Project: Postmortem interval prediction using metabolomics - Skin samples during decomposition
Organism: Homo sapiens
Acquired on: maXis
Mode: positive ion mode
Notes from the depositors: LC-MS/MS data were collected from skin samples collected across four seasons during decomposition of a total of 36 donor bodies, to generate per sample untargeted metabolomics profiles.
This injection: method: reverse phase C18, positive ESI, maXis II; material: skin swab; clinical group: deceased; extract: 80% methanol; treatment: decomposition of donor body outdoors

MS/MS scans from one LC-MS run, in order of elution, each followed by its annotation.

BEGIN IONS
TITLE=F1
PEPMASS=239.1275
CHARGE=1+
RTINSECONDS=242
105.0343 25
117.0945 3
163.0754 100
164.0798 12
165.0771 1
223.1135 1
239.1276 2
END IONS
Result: Ion C13H19O4+, likely [M+H]+ of C13H18O4; structure open. Estimated probability 1.00.
Candidates for C13H18O4 [M+H]+, with the chance of each: 1-(2-hydroxypropoxy)propan-2-yl benzoate, CC(O)COCC(C)OC(=O)c1ccccc1, p=0.30 | 3-(3-hydroxypropoxy)propyl benzoate, O=C(OCCCOCCCO)c1ccccc1, p=0.12 | 2-(2-hydroxypropoxy)propyl benzoate, CC(O)COC(C)COC(=O)c1ccccc1, p=0.06 | 1-(1-hydroxypropan-2-yloxy)propan-2-yl benzoate, CC(CO)OCC(C)OC(=O)c1ccccc1, p=0.06 | 2-(1-hydroxypropan-2-yloxy)propyl benzoate, CC(CO)OC(C)COC(=O)c1ccccc1, p=0.03 | not listed, p=0.43
Peak formulas, by exact mass: 105.0343 = C7H5O+ | 163.0754 = C10H11O2+ (loss of C3H8O2) | 239.1276 = precursor

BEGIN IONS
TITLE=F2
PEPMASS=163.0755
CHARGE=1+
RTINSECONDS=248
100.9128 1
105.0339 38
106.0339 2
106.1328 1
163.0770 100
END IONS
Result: Composition C10H11O2+; not identified further. May be an in-source fragment. Estimated probability 0.95.
Peak formulas, by exact mass: 105.0339 = C7H5O+ (loss of C3H6O) | 163.0770 = precursor

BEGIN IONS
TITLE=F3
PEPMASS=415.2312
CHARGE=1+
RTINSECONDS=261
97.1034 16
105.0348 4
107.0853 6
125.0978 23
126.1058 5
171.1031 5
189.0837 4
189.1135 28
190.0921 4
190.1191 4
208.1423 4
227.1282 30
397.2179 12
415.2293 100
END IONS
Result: Composition C21H35O8+; not identified further. May be an in-source fragment. Estimated probability 0.96.
Peak formulas, by exact mass: 105.0348 = C7H5O+ | 107.0853 = C8H11+ | 125.0978 = C8H13O+ | 171.1031 = C9H15O3+ | 189.1135 = C9H17O4+ | 227.1282 = C12H19O4+ | 397.2179 = C21H33O7+ (loss of H2O) | 415.2293 = precursor

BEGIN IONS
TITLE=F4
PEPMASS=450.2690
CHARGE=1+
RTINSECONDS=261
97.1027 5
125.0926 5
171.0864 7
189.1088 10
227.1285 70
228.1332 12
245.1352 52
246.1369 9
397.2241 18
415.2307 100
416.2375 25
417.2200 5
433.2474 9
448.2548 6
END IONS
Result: Best ion formula, uncertain: C21H40NO9+.
Peak formulas, by exact mass: 97.1027 = C7H13+ | 227.1285 = C12H19O4+ | 245.1352 = C19H17+ | 397.2241 = C21H33O7+ (loss of 2 H2O + NH3) | 415.2307 = C21H35O8+ (loss of H2O + NH3) | 433.2474 = C21H37O9+ (loss of NH3)

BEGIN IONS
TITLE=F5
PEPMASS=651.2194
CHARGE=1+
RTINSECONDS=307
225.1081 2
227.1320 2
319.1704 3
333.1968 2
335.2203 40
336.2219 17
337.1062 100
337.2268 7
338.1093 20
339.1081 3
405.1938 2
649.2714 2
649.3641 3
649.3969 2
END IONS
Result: Composition C36H36NaO10+; not identified further. Estimated probability 0.98.
